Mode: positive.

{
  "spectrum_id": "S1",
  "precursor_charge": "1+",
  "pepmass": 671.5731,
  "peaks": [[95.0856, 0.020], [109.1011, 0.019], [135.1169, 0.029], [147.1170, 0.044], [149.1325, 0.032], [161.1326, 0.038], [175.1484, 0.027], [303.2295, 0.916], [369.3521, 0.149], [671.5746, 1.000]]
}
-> Level 3: C45H76O2 | [M+Na]+ | CE 18:2 or isomer. tR 28.8 min.
Annotated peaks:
161.1326 = C12H17+
303.2295 = C18H32NaO2+
369.3521 = C27H45+
671.5746 = precursor

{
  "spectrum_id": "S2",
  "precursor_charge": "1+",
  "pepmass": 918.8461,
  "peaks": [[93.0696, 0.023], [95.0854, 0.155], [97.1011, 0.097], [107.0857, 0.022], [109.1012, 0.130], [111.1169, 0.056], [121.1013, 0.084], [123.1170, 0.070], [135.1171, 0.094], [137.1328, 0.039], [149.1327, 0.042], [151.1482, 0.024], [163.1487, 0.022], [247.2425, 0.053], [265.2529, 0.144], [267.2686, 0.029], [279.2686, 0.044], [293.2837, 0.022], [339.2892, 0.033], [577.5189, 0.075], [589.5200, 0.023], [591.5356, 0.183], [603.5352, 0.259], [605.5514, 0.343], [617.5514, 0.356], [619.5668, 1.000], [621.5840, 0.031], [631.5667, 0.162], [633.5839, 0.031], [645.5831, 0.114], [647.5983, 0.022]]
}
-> triacylglycerol; TG 55:2; C58H108O6; [M+NH4]+. tR 28.8 min.
Annotated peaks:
95.0854 = C7H11+
97.1011 = C7H13+
109.1012 = C8H13+
111.1169 = C8H15+
121.1013 = C9H13+
123.1170 = C9H15+
135.1171 = C10H15+
149.1327 = C11H17+
247.2425 = C18H31+
265.2529 = C18H33O+
279.2686 = C19H35O+
577.5189 = C37H69O4+
591.5356 = C38H71O4+
603.5352 = C39H71O4+
605.5514 = C39H73O4+
617.5514 = C40H73O4+
619.5668 = C40H75O4+
631.5667 = C41H75O4+
645.5831 = C42H77O4+

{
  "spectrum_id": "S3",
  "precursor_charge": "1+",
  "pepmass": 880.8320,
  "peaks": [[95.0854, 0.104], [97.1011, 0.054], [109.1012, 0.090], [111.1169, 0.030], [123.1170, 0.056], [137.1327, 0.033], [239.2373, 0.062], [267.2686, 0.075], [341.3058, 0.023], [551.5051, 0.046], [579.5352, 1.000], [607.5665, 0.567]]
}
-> triacylglycerol; TG 52:0; C55H106O6; [M+NH4]+. tR 29.2 min.
Annotated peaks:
95.0854 = C7H11+
97.1011 = C7H13+
109.1012 = C8H13+
123.1170 = C9H15+
239.2373 = C16H31O+
267.2686 = C18H35O+
551.5051 = C35H67O4+
579.5352 = C37H71O4+
607.5665 = C39H75O4+

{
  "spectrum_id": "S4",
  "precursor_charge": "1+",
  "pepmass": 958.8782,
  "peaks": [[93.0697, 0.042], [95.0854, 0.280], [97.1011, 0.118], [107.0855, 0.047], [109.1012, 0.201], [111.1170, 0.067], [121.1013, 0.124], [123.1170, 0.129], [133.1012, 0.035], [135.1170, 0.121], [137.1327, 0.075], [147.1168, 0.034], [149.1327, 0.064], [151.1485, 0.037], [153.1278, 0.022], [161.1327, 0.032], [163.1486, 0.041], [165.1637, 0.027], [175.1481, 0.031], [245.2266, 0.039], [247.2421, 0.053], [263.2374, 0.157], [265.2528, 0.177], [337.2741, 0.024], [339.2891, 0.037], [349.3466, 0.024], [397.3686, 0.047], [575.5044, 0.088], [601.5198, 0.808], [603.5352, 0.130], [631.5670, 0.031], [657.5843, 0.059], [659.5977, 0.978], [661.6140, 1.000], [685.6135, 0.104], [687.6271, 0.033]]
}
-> Level 3: TG 58:3 | C61H112O6 | [M+NH4]+. tR 29.2 min.
Annotated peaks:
93.0697 = C7H9+
95.0854 = C7H11+
97.1011 = C7H13+
107.0855 = C8H11+
109.1012 = C8H13+
111.1170 = C8H15+
121.1013 = C9H13+
123.1170 = C9H15+
135.1170 = C10H15+
137.1327 = C10H17+
149.1327 = C11H17+
163.1486 = C12H19+
247.2421 = C18H31+
263.2374 = C18H31O+
265.2528 = C18H33O+
397.3686 = C25H49O3+
575.5044 = C37H67O4+
601.5198 = C39H69O4+
603.5352 = C39H71O4+
657.5843 = C43H77O4+
659.5977 = C43H79O4+
661.6140 = C43H81O4+
685.6135 = C45H81O4+

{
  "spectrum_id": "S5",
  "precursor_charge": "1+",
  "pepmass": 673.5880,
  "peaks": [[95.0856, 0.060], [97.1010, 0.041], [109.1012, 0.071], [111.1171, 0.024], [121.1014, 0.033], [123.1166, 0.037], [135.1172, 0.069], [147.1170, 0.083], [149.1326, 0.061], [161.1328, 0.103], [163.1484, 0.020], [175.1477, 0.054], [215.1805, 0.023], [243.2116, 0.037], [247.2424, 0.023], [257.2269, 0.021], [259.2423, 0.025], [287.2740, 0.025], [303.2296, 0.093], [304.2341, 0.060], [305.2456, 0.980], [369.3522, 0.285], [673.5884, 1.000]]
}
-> C45H78NaO2+; most likely C45H78O2 as [M+Na]+. No structure assigned. Confidence 0.96. tR 29.5 min.
Annotated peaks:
95.0856 = C7H11+
97.1010 = C7H13+
109.1012 = C8H13+
135.1172 = C10H15+
147.1170 = C11H15+
149.1326 = C11H17+
161.1328 = C12H17+
175.1477 = C13H19+
303.2296 = C18H32NaO2+
305.2456 = C18H34NaO2+
369.3522 = C27H45+
673.5884 = precursor

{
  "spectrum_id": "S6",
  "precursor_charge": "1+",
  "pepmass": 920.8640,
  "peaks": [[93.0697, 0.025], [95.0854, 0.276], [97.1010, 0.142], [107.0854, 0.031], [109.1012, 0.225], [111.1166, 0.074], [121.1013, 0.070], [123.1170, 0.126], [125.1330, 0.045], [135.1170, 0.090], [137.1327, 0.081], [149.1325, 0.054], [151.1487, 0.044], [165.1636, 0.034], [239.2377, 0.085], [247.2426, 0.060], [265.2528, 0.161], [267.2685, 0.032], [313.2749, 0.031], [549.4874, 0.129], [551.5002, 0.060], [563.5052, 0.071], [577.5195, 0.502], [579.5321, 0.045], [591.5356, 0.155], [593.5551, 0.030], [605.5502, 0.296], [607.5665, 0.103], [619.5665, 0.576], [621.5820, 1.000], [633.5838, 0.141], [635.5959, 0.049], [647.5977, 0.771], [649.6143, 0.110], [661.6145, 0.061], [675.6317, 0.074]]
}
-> Level 3: TG 55:1 | C58H110O6 | [M+NH4]+. tR 29.6 min.
Annotated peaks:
95.0854 = C7H11+
97.1010 = C7H13+
109.1012 = C8H13+
111.1166 = C8H15+
121.1013 = C9H13+
123.1170 = C9H15+
125.1330 = C9H17+
135.1170 = C10H15+
137.1327 = C10H17+
149.1325 = C11H17+
151.1487 = C11H19+
239.2377 = C16H31O+
247.2426 = C18H31+
265.2528 = C18H33O+
549.4874 = C35H65O4+
563.5052 = C36H67O4+
577.5195 = C37H69O4+
591.5356 = C38H71O4+
605.5502 = C39H73O4+
607.5665 = C39H75O4+
619.5665 = C40H75O4+
621.5820 = C40H77O4+
633.5838 = C41H77O4+
635.5959 = C41H79O4+
647.5977 = C42H79O4+
649.6143 = C42H81O4+
661.6145 = C43H81O4+
675.6317 = C44H83O4+

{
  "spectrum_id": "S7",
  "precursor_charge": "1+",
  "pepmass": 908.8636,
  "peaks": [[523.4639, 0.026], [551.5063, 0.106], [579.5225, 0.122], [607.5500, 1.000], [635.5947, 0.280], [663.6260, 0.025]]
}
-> Lipid: TG 54:0 (C57H110O6, [M+NH4]+). tR 29.9 min.

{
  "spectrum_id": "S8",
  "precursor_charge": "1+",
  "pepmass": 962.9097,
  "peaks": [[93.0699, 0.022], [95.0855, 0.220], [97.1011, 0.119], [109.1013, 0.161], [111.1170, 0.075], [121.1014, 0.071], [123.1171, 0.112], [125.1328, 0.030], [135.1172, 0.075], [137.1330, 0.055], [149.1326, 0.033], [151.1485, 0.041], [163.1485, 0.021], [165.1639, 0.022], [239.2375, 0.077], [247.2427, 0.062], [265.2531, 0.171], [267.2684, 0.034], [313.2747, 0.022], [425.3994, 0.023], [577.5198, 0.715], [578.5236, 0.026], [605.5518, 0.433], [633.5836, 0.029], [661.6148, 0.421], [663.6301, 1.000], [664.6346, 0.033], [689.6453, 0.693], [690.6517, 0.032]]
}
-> Level 3: TG 58:1 | C61H116O6 | [M+NH4]+. tR 30.7 min.
Annotated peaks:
95.0855 = C7H11+
97.1011 = C7H13+
109.1013 = C8H13+
111.1170 = C8H15+
121.1014 = C9H13+
123.1171 = C9H15+
135.1172 = C10H15+
137.1330 = C10H17+
151.1485 = C11H19+
239.2375 = C16H31O+
247.2427 = C18H31+
265.2531 = C18H33O+
577.5198 = C37H69O4+
605.5518 = C39H73O4+
661.6148 = C43H81O4+
663.6301 = C43H83O4+
689.6453 = C45H85O4+

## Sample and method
Mass spectrometer: LTQ Velos ETD
Sample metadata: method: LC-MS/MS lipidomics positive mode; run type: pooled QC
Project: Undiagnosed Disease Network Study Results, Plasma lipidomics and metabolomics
